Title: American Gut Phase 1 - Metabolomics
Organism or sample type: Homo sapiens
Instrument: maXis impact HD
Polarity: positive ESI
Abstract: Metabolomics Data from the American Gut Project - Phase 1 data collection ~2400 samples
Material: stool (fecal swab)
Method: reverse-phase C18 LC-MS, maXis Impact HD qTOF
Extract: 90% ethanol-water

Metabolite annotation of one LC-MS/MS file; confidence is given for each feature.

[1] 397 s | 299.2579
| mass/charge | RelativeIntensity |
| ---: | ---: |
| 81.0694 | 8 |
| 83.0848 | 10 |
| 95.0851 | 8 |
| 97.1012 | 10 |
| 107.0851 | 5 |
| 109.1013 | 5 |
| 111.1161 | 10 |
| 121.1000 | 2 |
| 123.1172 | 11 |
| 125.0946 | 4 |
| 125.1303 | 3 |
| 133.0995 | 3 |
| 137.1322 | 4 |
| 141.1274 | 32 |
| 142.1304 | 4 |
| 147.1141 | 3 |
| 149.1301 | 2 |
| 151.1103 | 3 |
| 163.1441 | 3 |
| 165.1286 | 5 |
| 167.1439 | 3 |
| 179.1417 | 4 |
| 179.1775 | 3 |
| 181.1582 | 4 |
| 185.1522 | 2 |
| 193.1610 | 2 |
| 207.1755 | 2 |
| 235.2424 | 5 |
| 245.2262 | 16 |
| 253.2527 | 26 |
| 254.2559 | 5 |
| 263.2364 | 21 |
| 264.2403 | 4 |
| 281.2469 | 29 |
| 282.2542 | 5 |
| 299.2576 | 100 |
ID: Composition C18H35O3+; not identified further. Class: Fatty Acyls. Estimated probability 1.00.
Fragment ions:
  299.2576 C18H35O3+ precursor
  281.2469 C18H33O2+ (loss of H2O)
  263.2364 C18H31O+ (loss of 2 H2O)
  253.2527 C17H33O+ (loss of CH2O2)
  245.2262 C18H29+ (loss of 3 H2O)
  235.2424 C17H31+ (loss of CH2O2 + H2O)
  185.1522 C11H21O2+ (loss of C7H14O)
  181.1582 C12H21O+ (loss of C6H14O2)
  141.1274 C9H17O+ (loss of C9H18O2)
  137.1322 C10H17+ (loss of C8H18O3)
  123.1172 C9H15+ (loss of C9H20O3)
  121.1000 C9H13+ (loss of C9H22O3)
  111.1161 C8H15+ (loss of C10H20O3)
  109.1013 C8H13+ (loss of C10H22O3)
  107.0851 C8H11+ (loss of C10H24O3)
  97.1012 C7H13+
  95.0851 C7H11+
  83.0848 C6H11+
  81.0694 C6H9+

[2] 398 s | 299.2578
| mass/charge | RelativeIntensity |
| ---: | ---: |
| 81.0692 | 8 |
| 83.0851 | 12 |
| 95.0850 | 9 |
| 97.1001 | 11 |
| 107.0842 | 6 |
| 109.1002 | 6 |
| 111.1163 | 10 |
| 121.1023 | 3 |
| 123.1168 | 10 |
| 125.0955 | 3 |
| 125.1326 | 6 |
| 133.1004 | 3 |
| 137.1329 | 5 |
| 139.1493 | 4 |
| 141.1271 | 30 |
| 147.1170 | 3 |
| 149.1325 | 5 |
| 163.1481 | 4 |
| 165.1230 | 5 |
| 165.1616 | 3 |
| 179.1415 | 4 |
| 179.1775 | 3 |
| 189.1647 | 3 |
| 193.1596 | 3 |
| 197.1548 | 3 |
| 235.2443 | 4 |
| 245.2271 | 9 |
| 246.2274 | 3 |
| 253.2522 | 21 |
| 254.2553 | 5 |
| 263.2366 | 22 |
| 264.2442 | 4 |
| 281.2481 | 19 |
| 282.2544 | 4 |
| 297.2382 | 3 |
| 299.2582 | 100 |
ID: Composition C18H35O3+; not identified further. Class: Fatty Acyls. Estimated probability 1.00.
Fragment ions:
  299.2582 C18H35O3+ precursor
  281.2481 C18H33O2+ (loss of H2O)
  263.2366 C18H31O+ (loss of 2 H2O)
  253.2522 C17H33O+ (loss of CH2O2)
  245.2271 C18H29+ (loss of 3 H2O)
  163.1481 C12H19+ (loss of C6H16O3)
  149.1325 C11H17+ (loss of C7H18O3)
  147.1170 C11H15+ (loss of C7H20O3)
  141.1271 C9H17O+ (loss of C9H18O2)
  137.1329 C10H17+ (loss of C8H18O3)
  133.1004 C10H13+ (loss of C8H22O3)
  125.1326 C9H17+ (loss of C9H18O3)
  125.0955 C8H13O+ (loss of C10H22O2)
  123.1168 C9H15+ (loss of C9H20O3)
  111.1163 C8H15+ (loss of C10H20O3)
  109.1002 C8H13+ (loss of C10H22O3)
  97.1001 C7H13+
  95.0850 C7H11+
  83.0851 C6H11+
  81.0692 C6H9+

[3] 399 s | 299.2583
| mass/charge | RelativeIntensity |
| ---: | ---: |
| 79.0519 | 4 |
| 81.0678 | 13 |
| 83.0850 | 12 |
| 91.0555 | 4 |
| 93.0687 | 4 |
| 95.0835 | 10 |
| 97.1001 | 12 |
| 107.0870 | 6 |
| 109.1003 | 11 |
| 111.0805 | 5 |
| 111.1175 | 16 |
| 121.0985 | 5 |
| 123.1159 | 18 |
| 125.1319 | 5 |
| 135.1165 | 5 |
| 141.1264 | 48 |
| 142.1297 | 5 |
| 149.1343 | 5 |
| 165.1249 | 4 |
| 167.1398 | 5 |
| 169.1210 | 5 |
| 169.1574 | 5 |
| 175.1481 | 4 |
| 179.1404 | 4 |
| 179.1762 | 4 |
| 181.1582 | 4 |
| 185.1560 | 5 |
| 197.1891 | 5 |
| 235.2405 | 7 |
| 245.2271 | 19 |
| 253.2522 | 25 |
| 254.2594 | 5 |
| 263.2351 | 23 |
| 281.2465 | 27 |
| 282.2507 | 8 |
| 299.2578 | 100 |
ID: Composition C18H35O3+; not identified further. Estimated probability 1.00.
Fragment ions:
  299.2578 C18H35O3+ precursor
  281.2465 C18H33O2+ (loss of H2O)
  263.2351 C18H31O+ (loss of 2 H2O)
  253.2522 C17H33O+ (loss of CH2O2)
  245.2271 C18H29+ (loss of 3 H2O)
  235.2405 C17H31+ (loss of CH2O2 + H2O)
  197.1891 C13H25O+ (loss of C5H10O2)
  181.1582 C12H21O+ (loss of C6H14O2)
  169.1574 C11H21O+ (loss of C7H14O2)
  169.1210 C10H17O2+ (loss of C8H18O)
  141.1264 C9H17O+ (loss of C9H18O2)
  135.1165 C10H15+ (loss of C8H20O3)
  125.1319 C9H17+ (loss of C9H18O3)
  123.1159 C9H15+ (loss of C9H20O3)
  111.1175 C8H15+ (loss of C10H20O3)
  111.0805 C7H11O+ (loss of C11H24O2)
  109.1003 C8H13+ (loss of C10H22O3)
  97.1001 C7H13+
  83.0850 C6H11+

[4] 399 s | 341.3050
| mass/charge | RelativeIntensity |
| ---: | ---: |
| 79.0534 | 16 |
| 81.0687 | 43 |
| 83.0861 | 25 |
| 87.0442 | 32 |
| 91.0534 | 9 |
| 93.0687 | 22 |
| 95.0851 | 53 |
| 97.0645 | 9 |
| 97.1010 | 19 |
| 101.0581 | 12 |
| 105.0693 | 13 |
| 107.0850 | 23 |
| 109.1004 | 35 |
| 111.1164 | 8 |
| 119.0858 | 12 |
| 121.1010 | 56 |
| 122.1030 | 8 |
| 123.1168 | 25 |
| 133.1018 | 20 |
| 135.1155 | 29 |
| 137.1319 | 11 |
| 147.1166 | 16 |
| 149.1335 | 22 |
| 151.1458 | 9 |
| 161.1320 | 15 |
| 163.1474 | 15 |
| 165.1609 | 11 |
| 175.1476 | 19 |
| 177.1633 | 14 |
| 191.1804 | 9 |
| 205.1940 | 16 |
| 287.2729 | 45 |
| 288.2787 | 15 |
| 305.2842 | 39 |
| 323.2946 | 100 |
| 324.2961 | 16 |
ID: Composition C21H41O3+; not identified further. Estimated probability 1.00.
Fragment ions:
  323.2946 C21H39O2+ (loss of H2O)
  305.2842 C21H37O+ (loss of 2 H2O)
  287.2729 C21H35+ (loss of 3 H2O)
  177.1633 C13H21+ (loss of C8H20O3)
  175.1476 C13H19+ (loss of C8H22O3)
  163.1474 C12H19+ (loss of C9H22O3)
  161.1320 C12H17+ (loss of C9H24O3)
  147.1166 C11H15+ (loss of C10H26O3)
  137.1319 C10H17+
  133.1018 C10H13+
  123.1168 C9H15+
  121.1010 C9H13+
  119.0858 C9H11+
  111.1164 C8H15+
  109.1004 C8H13+
  107.0850 C8H11+
  105.0693 C8H9+
  97.1010 C7H13+
  97.0645 C6H9O+
  95.0851 C7H11+
  93.0687 C7H9+
  91.0534 C7H7+
  87.0442 C4H7O2+
  83.0861 C6H11+
  81.0687 C6H9+
  79.0534 C6H7+

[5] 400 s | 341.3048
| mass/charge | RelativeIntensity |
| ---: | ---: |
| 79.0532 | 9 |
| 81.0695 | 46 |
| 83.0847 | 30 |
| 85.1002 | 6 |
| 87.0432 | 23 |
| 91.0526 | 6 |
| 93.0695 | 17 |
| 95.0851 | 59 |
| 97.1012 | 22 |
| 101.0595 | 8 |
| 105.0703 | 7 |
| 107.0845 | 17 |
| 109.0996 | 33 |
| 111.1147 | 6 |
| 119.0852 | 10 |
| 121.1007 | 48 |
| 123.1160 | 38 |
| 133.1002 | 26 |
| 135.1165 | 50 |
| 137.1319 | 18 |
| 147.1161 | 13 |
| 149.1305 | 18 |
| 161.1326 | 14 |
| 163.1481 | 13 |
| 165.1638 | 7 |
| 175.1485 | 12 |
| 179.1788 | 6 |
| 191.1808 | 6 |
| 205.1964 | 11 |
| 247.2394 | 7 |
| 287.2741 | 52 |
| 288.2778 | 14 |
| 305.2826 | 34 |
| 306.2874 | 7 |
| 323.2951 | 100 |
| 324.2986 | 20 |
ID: Composition C21H41O3+; not identified further. Estimated probability 1.00.
Fragment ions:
  323.2951 C21H39O2+ (loss of H2O)
  305.2826 C21H37O+ (loss of 2 H2O)
  287.2741 C21H35+ (loss of 3 H2O)
  179.1788 C13H23+ (loss of C8H18O3)
  175.1485 C13H19+ (loss of C8H22O3)
  165.1638 C12H21+ (loss of C9H20O3)
  163.1481 C12H19+ (loss of C9H22O3)
  161.1326 C12H17+ (loss of C9H24O3)
  147.1161 C11H15+ (loss of C10H26O3)
  137.1319 C10H17+
  135.1165 C10H15+
  133.1002 C10H13+
  123.1160 C9H15+
  121.1007 C9H13+
  119.0852 C9H11+
  107.0845 C8H11+
  105.0703 C8H9+
  101.0595 C5H9O2+
  97.1012 C7H13+
  95.0851 C7H11+
  93.0695 C7H9+
  87.0432 C4H7O2+
  85.1002 C6H13+
  83.0847 C6H11+
  81.0695 C6H9+
  79.0532 C6H7+

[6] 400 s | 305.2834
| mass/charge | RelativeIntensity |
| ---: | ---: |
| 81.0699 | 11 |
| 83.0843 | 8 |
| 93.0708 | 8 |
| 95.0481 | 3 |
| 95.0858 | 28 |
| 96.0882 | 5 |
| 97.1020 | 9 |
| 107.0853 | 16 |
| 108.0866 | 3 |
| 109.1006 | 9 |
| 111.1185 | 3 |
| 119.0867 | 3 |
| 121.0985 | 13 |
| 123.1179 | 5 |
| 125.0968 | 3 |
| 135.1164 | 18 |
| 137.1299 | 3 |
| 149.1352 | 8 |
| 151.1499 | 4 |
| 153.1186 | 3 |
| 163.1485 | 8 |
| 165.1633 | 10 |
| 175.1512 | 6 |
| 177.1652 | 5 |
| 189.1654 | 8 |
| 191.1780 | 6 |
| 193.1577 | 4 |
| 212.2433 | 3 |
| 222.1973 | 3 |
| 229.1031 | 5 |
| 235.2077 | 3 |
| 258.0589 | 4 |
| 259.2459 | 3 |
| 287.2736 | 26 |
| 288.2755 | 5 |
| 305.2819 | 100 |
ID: Composition C21H37O+; not identified further. Estimated probability 0.99.
Fragment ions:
  305.2819 C21H37O+ precursor
  287.2736 C21H35+ (loss of H2O)
  193.1577 C13H21O+ (loss of C8H16)
  191.1780 C14H23+ (loss of C7H14O)
  165.1633 C12H21+ (loss of C9H16O)
  163.1485 C12H19+ (loss of C9H18O)
  135.1164 C10H15+ (loss of C11H22O)
  125.0968 C8H13O+ (loss of C13H24)
  109.1006 C8H13+ (loss of C13H24O)
  107.0853 C8H11+ (loss of C13H26O)
  97.1020 C7H13+
  95.0858 C7H11+
  95.0481 C6H7O+
  81.0699 C6H9+
Ranked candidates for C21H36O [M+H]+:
  pregnan-21-ol, CC12CCCCC1CCC1C2CCC2(C)C(CCO)CCC12, p=0.15
  CCC1CCC2C3CCC4CC(O)CCC4(C)C3CCC12C, p=0.09
  CCC1CCC2C3CCC4CCCCC4(C)C3C(O)CC12C, p=0.06
  other, p=0.70

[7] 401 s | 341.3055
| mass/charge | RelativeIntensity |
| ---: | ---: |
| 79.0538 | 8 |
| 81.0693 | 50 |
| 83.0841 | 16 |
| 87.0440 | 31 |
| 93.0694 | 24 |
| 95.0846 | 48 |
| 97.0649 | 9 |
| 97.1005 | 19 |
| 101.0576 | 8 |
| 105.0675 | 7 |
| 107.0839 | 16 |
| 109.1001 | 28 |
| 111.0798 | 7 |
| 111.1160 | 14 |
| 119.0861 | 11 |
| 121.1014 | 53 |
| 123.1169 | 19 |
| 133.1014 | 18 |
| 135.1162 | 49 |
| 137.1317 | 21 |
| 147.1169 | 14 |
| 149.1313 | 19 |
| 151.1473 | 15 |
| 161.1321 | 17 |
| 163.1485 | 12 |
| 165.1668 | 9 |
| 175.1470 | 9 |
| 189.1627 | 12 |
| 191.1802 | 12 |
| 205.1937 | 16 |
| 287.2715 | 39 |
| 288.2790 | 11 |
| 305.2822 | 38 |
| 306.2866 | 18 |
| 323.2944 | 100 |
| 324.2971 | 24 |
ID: Composition C21H41O3+; not identified further. Estimated probability 1.00.
Fragment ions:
  323.2944 C21H39O2+ (loss of H2O)
  305.2822 C21H37O+ (loss of 2 H2O)
  288.2790 C21H36+•
  287.2715 C21H35+ (loss of 3 H2O)
  175.1470 C13H19+ (loss of C8H22O3)
  163.1485 C12H19+ (loss of C9H22O3)
  161.1321 C12H17+ (loss of C9H24O3)
  151.1473 C11H19+ (loss of C10H22O3)
  149.1313 C11H17+ (loss of C10H24O3)
  147.1169 C11H15+ (loss of C10H26O3)
  137.1317 C10H17+
  135.1162 C10H15+
  133.1014 C10H13+
  123.1169 C9H15+
  121.1014 C9H13+
  119.0861 C9H11+
  111.1160 C8H15+
  111.0798 C7H11O+
  109.1001 C8H13+
  97.1005 C7H13+
  97.0649 C6H9O+
  95.0846 C7H11+
  93.0694 C7H9+
  87.0440 C4H7O2+
  81.0693 C6H9+
  79.0538 C6H7+

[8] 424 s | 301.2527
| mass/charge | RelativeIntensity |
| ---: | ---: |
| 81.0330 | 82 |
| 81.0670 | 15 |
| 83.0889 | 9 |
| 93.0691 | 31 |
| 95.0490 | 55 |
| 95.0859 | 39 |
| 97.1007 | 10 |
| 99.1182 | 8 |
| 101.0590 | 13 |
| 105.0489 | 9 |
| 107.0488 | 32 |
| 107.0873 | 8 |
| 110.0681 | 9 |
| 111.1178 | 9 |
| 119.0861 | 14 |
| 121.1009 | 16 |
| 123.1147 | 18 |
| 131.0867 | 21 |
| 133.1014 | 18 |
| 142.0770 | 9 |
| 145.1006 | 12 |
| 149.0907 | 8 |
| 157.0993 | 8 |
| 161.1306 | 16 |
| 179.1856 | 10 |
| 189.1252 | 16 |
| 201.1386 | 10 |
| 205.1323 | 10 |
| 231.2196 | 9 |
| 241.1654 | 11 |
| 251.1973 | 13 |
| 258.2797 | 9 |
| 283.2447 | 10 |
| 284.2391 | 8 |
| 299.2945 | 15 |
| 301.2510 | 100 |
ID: Composition C21H33O+; not identified further. Estimated probability 0.98.
Fragment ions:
  301.2510 C21H33O+ precursor
  145.1006 C11H13+ (loss of C10H20O)
  142.0770 C11H10+•
  133.1014 C10H13+ (loss of C11H20O)
  121.1009 C9H13+ (loss of C12H20O)
  119.0861 C9H11+ (loss of C12H22O)
  107.0488 C7H7O+ (loss of C14H26)
  97.1007 C7H13+
  95.0859 C7H11+
  95.0490 C6H7O+
  93.0691 C7H9+
  81.0330 C5H5O+
Ranked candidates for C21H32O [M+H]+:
  Allylestrenol, C=CCC1(O)CCC2C3CCC4=CCCCC4C3CCC21C, p=0.26
  CC=C1CCC2C3CC=C4CC(O)CCC4(C)C3CCC12C, p=0.05
  CC12CCC(O)CC1=CCC1C2CCC2(C)C1CCC21CC1, p=0.05
  other, p=0.64

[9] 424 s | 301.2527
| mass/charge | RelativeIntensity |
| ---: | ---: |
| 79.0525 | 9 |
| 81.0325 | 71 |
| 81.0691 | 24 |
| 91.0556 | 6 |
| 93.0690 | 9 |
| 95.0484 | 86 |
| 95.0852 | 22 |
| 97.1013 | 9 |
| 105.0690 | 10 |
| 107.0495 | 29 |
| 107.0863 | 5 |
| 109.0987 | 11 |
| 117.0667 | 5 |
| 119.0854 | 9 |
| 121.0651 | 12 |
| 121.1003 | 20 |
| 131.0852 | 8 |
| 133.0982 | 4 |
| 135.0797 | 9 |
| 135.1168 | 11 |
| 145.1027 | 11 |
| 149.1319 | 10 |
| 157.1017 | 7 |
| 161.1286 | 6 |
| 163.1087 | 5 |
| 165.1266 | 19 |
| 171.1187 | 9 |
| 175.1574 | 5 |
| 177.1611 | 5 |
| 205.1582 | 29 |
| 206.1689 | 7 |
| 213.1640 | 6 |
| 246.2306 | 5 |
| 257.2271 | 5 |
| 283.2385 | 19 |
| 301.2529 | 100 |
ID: Composition C21H33O+; not identified further. Estimated probability 0.99.
Fragment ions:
  301.2529 C21H33O+ precursor
  257.2271 C19H29+ (loss of C2H4O)
  213.1640 C16H21+ (loss of C5H12O)
  205.1582 C14H21O+ (loss of C7H12)
  165.1266 C11H17O+ (loss of C10H16)
  157.1017 C12H13+ (loss of C9H20O)
  149.1319 C11H17+ (loss of C10H16O)
  135.1168 C10H15+ (loss of C11H18O)
  135.0797 C9H11O+ (loss of C12H22)
  131.0852 C10H11+ (loss of C11H22O)
  121.1003 C9H13+ (loss of C12H20O)
  121.0651 C8H9O+ (loss of C13H24)
  119.0854 C9H11+ (loss of C12H22O)
  107.0863 C8H11+ (loss of C13H22O)
  107.0495 C7H7O+ (loss of C14H26)
  105.0690 C8H9+ (loss of C13H24O)
  97.1013 C7H13+
  95.0852 C7H11+
  95.0484 C6H7O+
  93.0690 C7H9+
  81.0691 C6H9+
  81.0325 C5H5O+

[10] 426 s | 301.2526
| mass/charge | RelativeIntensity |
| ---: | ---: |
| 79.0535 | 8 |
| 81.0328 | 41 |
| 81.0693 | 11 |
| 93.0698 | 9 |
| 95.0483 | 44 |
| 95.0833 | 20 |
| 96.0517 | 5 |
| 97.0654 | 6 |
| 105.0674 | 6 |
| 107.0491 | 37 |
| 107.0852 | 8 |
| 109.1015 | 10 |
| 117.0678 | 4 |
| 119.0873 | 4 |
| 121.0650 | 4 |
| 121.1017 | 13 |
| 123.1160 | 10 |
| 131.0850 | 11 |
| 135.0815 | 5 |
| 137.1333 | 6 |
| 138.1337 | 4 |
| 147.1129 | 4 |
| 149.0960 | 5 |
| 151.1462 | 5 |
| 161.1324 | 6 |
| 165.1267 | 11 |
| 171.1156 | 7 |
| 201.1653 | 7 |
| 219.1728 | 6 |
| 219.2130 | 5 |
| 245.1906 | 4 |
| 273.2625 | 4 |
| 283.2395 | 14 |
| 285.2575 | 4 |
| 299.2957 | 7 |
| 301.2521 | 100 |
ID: Composition C21H33O+; not identified further. Estimated probability 0.99.
Fragment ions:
  301.2521 C21H33O+ precursor
  245.1906 C17H25O+ (loss of C4H8)
  219.1728 C15H23O+ (loss of C6H10)
  171.1156 C13H15+ (loss of C8H18O)
  165.1267 C11H17O+ (loss of C10H16)
  161.1324 C12H17+ (loss of C9H16O)
  149.0960 C10H13O+ (loss of C11H20)
  131.0850 C10H11+ (loss of C11H22O)
  123.1160 C9H15+ (loss of C12H18O)
  121.1017 C9H13+ (loss of C12H20O)
  121.0650 C8H9O+ (loss of C13H24)
  109.1015 C8H13+ (loss of C13H20O)
  107.0852 C8H11+ (loss of C13H22O)
  107.0491 C7H7O+ (loss of C14H26)
  97.0654 C6H9O+
  95.0483 C6H7O+
  93.0698 C7H9+
  81.0693 C6H9+
  81.0328 C5H5O+
  79.0535 C6H7+

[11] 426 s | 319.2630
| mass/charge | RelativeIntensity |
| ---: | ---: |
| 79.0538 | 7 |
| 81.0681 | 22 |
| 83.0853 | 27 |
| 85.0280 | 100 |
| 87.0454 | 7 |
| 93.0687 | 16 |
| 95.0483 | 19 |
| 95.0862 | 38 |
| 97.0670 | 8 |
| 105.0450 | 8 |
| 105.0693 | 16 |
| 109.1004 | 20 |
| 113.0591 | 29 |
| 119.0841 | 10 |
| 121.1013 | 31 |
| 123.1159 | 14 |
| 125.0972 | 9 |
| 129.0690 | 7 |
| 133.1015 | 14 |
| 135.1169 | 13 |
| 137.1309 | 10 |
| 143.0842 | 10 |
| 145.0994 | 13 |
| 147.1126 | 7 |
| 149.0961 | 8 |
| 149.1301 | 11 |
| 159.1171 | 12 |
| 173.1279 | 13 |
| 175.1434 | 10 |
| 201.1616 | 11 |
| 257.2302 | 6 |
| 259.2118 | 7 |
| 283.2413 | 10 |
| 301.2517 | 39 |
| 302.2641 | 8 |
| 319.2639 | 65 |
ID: Composition C21H35O2+; not identified further. Estimated probability 1.00.
Fragment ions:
  319.2639 C21H35O2+ precursor
  301.2517 C21H33O+ (loss of H2O)
  283.2413 C21H31+ (loss of 2 H2O)
  159.1171 C12H15+ (loss of C9H20O2)
  149.0961 C10H13O+ (loss of C11H22O)
  135.1169 C10H15+ (loss of C11H20O2)
  133.1015 C10H13+ (loss of C11H22O2)
  129.0690 C10H9+ (loss of C11H26O2)
  123.1159 C9H15+ (loss of C12H20O2)
  121.1013 C9H13+ (loss of C12H22O2)
  113.0591 C6H9O2+
  109.1004 C8H13+
  105.0693 C8H9+
  95.0862 C7H11+
  95.0483 C6H7O+
  93.0687 C7H9+
  85.0280 C4H5O2+
  83.0853 C6H11+
  79.0538 C6H7+

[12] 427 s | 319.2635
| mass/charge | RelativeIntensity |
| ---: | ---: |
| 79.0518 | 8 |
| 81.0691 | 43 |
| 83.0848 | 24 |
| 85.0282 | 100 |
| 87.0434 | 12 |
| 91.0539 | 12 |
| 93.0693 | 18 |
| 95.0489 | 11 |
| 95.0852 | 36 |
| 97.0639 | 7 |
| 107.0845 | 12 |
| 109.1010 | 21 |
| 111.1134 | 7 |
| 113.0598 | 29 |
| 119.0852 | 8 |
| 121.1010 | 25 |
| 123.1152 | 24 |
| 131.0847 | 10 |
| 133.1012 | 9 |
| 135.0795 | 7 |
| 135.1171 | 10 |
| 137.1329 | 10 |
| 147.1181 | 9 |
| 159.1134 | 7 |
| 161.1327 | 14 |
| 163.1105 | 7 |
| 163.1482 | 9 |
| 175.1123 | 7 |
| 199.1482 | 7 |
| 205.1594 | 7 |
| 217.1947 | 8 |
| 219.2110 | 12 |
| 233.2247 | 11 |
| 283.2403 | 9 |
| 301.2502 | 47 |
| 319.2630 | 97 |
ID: Composition C21H35O2+; not identified further. Estimated probability 1.00.
Fragment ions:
  319.2630 C21H35O2+ precursor
  301.2502 C21H33O+ (loss of H2O)
  283.2403 C21H31+ (loss of 2 H2O)
  233.2247 C17H29+ (loss of C4H6O2)
  219.2110 C16H27+ (loss of C5H8O2)
  217.1947 C16H25+ (loss of C5H10O2)
  205.1594 C14H21O+ (loss of C7H14O)
  175.1123 C12H15O+ (loss of C9H20O)
  163.1482 C12H19+ (loss of C9H16O2)
  163.1105 C11H15O+ (loss of C10H20O)
  161.1327 C12H17+ (loss of C9H18O2)
  137.1329 C10H17+ (loss of C11H18O2)
  135.1171 C10H15+ (loss of C11H20O2)
  135.0795 C9H11O+ (loss of C12H24O)
  133.1012 C10H13+ (loss of C11H22O2)
  131.0847 C10H11+ (loss of C11H24O2)
  121.1010 C9H13+ (loss of C12H22O2)
  119.0852 C9H11+
  113.0598 C6H9O2+
  109.1010 C8H13+
  107.0845 C8H11+
  97.0639 C6H9O+
  95.0852 C7H11+
  95.0489 C6H7O+
  93.0693 C7H9+
  91.0539 C7H7+
  87.0434 C4H7O2+
  85.0282 C4H5O2+
  83.0848 C6H11+
  81.0691 C6H9+

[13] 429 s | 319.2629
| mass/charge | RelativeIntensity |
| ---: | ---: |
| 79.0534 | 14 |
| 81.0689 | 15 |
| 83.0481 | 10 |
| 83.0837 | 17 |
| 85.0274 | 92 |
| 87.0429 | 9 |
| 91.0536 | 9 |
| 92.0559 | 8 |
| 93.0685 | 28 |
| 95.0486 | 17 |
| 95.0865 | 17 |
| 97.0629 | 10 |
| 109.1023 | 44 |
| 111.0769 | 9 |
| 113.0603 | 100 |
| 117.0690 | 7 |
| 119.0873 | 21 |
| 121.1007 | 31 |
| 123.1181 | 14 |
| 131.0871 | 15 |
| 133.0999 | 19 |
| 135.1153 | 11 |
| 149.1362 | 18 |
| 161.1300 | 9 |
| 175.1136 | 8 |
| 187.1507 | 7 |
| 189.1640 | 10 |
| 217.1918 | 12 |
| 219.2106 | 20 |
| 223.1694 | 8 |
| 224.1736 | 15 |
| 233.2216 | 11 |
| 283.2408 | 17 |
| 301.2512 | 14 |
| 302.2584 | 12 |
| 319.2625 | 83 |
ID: Composition C21H35O2+; not identified further. Estimated probability 1.00.
Fragment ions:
  319.2625 C21H35O2+ precursor
  302.2584 C21H34O+•
  301.2512 C21H33O+ (loss of H2O)
  283.2408 C21H31+ (loss of 2 H2O)
  223.1694 C14H23O2+ (loss of C7H12)
  219.2106 C16H27+ (loss of C5H8O2)
  189.1640 C14H21+ (loss of C7H14O2)
  133.0999 C10H13+ (loss of C11H22O2)
  121.1007 C9H13+ (loss of C12H22O2)
  117.0690 C9H9+
  113.0603 C6H9O2+
  95.0486 C6H7O+
  91.0536 C7H7+
  85.0274 C4H5O2+
  83.0481 C5H7O+
  81.0689 C6H9+
  79.0534 C6H7+
Ranked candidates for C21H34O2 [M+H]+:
  3alpha-hydroxy-5alpha-pregnan-20-one, CC(=O)C1CCC2C3CCC4CC(O)CCC4(C)C3CCC12C, p=0.32
  CC12CCCCC1CCC1C2CCC2(C)C1CCC2(O)C1CO1, p=0.05
  other, p=0.63

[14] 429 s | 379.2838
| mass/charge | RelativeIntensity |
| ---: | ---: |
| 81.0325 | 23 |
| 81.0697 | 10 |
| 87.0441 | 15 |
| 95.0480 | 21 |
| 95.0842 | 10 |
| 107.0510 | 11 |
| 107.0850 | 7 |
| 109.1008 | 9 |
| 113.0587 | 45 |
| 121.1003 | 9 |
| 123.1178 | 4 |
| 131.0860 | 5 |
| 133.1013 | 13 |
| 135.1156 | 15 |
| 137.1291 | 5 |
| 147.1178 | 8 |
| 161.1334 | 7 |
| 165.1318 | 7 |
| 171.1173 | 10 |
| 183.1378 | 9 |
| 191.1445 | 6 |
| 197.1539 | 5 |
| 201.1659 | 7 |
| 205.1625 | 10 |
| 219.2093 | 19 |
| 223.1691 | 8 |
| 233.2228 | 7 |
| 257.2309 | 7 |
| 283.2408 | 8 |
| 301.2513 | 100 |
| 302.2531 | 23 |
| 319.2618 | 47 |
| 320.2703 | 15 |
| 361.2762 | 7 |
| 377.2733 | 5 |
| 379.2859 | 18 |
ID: Composition C23H39O4+; not identified further. Estimated probability 1.00.
Fragment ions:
  379.2859 C23H39O4+ precursor
  320.2703 C21H36O2+•
  319.2618 C21H35O2+ (loss of C2H4O2)
  301.2513 C21H33O+ (loss of C2H6O3)
  283.2408 C21H31+ (loss of C2H8O4)
  223.1691 C14H23O2+ (loss of C9H16O2)
  219.2093 C16H27+ (loss of C7H12O4)
  197.1539 C12H21O2+ (loss of C11H18O2)
  183.1378 C11H19O2+ (loss of C12H20O2)
  171.1173 C13H15+
  135.1156 C10H15+
  133.1013 C10H13+
  131.0860 C10H11+
  121.1003 C9H13+
  113.0587 C6H9O2+
  109.1008 C8H13+
  107.0850 C8H11+
  95.0480 C6H7O+
  87.0441 C4H7O2+
  81.0697 C6H9+
  81.0325 C5H5O+

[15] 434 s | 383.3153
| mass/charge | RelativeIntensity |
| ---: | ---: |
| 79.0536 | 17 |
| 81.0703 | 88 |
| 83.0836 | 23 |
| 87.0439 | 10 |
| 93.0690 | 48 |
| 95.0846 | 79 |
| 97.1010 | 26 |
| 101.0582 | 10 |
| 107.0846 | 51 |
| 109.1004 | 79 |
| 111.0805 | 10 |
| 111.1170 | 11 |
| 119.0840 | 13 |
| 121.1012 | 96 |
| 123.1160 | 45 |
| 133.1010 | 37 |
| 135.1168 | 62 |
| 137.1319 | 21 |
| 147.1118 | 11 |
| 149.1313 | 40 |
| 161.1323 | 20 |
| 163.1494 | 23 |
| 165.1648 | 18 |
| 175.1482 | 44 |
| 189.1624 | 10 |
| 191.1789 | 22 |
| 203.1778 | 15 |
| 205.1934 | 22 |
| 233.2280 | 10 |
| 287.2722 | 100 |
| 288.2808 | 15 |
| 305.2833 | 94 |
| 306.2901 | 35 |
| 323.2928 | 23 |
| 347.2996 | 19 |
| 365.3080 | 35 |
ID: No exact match. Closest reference: Avocadene 2-acetate, C=CCCCCCCCCCCCC(O)CC(CO)OC(C)=O ([M+H]+ 329.2686), shifted by +54.0470 (+C4H6). Likely C23H42O4, observed as [M+H]+. Treat the relationship as a lead only.
Fragment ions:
  323.2928 C21H39O2+ (loss of C2H4O2)
  305.2833 C21H37O+ (loss of C2H6O3)
  288.2808 C21H36+•
  287.2722 C21H35+ (loss of C2H8O4)
  205.1934 C15H25+ (loss of C8H18O4)
  203.1778 C15H23+ (loss of C8H20O4)
  191.1789 C14H23+ (loss of C9H20O4)
  189.1624 C14H21+ (loss of C9H22O4)
  175.1482 C13H19+
  161.1323 C12H17+
  149.1313 C11H17+
  137.1319 C10H17+
  135.1168 C10H15+
  133.1010 C10H13+
  123.1160 C9H15+
  121.1012 C9H13+
  111.1170 C8H15+
  111.0805 C7H11O+
  109.1004 C8H13+
  107.0846 C8H11+
  97.1010 C7H13+
  95.0846 C7H11+
  93.0690 C7H9+
  87.0439 C4H7O2+
  81.0703 C6H9+
  79.0536 C6H7+

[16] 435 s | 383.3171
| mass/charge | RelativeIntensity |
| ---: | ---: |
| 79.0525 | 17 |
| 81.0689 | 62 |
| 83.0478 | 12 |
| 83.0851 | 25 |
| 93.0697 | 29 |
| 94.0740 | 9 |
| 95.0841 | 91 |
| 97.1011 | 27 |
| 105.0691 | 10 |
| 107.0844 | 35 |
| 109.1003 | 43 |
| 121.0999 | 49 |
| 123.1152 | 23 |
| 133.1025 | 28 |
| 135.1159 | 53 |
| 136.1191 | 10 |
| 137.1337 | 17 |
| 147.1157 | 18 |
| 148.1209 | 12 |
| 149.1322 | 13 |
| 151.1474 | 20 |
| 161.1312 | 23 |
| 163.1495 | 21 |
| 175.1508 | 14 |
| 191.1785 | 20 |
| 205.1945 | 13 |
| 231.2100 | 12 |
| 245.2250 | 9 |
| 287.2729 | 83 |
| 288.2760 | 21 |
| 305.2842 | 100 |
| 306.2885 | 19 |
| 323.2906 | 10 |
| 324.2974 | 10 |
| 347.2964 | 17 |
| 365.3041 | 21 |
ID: Likely formula C23H42O4 ([M+H]+, ion C23H43O4+). Class: Fatty Acyls. Estimated probability 0.93.
Fragment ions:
  365.3041 C23H41O3+ (loss of H2O)
  305.2842 C21H37O+ (loss of C2H6O3)
  287.2729 C21H35+ (loss of C2H8O4)
  205.1945 C15H25+ (loss of C8H18O4)
  191.1785 C14H23+ (loss of C9H20O4)
  161.1312 C12H17+
  151.1474 C11H19+
  149.1322 C11H17+
  147.1157 C11H15+
  135.1159 C10H15+
  109.1003 C8H13+
  107.0844 C8H11+
  105.0691 C8H9+
  97.1011 C7H13+
  93.0697 C7H9+
  83.0851 C6H11+
  81.0689 C6H9+
Ranked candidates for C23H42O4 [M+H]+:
  2,4-dihydroxyhenicosa-12,15-dienyl acetate, CCCCCC=CCC=CCCCCCCCC(O)CC(O)COC(C)=O, p=0.37
  other, p=0.63

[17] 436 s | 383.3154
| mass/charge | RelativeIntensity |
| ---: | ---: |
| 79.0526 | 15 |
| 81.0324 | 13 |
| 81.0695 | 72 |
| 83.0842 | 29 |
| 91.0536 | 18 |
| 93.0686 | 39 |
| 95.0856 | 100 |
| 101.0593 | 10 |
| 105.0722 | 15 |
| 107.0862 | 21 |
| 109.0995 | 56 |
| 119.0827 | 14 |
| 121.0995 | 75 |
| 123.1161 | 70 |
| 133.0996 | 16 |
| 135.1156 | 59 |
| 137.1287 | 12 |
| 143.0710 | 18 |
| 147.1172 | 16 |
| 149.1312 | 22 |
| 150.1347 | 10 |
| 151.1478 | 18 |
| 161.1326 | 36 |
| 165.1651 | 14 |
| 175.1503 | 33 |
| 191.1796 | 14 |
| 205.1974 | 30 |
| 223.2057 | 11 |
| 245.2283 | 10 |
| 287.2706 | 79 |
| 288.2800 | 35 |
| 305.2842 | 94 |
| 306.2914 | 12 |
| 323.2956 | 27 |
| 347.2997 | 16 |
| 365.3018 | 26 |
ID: Likely formula C23H42O4 ([M+H]+, ion C23H43O4+). Class: Fatty Acyls. Estimated probability 0.92.
Fragment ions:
  323.2956 C21H39O2+ (loss of C2H4O2)
  305.2842 C21H37O+ (loss of C2H6O3)
  288.2800 C21H36+•
  223.2057 C15H27O+ (loss of C8H16O3)
  191.1796 C14H23+ (loss of C9H20O4)
  161.1326 C12H17+
  151.1478 C11H19+
  147.1172 C11H15+
  143.0710 C7H11O3+
  135.1156 C10H15+
  123.1161 C9H15+
  107.0862 C8H11+
  101.0593 C5H9O2+
  95.0856 C7H11+
  91.0536 C7H7+
  81.0695 C6H9+
  81.0324 C5H5O+
Ranked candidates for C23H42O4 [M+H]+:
  2,4-dihydroxyhenicosa-12,15-dienyl acetate, CCCCCC=CCC=CCCCCCCCC(O)CC(O)COC(C)=O, p=0.37
  other, p=0.63

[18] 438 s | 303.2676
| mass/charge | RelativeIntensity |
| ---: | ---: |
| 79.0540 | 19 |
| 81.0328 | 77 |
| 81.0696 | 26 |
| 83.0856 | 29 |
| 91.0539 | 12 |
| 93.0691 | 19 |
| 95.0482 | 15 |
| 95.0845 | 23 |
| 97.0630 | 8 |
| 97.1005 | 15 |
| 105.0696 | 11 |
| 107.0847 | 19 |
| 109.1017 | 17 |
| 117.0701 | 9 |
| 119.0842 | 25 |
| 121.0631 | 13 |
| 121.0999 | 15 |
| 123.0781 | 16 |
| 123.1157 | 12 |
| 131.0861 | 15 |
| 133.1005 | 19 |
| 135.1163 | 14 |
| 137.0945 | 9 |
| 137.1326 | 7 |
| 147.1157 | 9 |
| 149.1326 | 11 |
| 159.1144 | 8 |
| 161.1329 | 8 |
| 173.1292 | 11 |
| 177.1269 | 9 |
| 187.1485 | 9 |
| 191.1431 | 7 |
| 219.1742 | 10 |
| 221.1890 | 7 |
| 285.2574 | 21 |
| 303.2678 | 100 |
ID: Composition C21H35O+; not identified further. Estimated probability 1.00.
Fragment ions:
  303.2678 C21H35O+ precursor
  285.2574 C21H33+ (loss of H2O)
  221.1890 C15H25O+ (loss of C6H10)
  219.1742 C15H23O+ (loss of C6H12)
  191.1431 C13H19O+ (loss of C8H16)
  187.1485 C14H19+ (loss of C7H16O)
  177.1269 C12H17O+ (loss of C9H18)
  161.1329 C12H17+ (loss of C9H18O)
  149.1326 C11H17+ (loss of C10H18O)
  147.1157 C11H15+ (loss of C10H20O)
  137.1326 C10H17+ (loss of C11H18O)
  135.1163 C10H15+ (loss of C11H20O)
  133.1005 C10H13+ (loss of C11H22O)
  131.0861 C10H11+ (loss of C11H24O)
  123.1157 C9H15+ (loss of C12H20O)
  117.0701 C9H9+ (loss of C12H26O)
  109.1017 C8H13+ (loss of C13H22O)
  107.0847 C8H11+ (loss of C13H24O)
  105.0696 C8H9+ (loss of C13H26O)
  97.1005 C7H13+
  95.0845 C7H11+
  95.0482 C6H7O+
  93.0691 C7H9+
  91.0539 C7H7+
  83.0856 C6H11+
  81.0696 C6H9+
  81.0328 C5H5O+
  79.0540 C6H7+
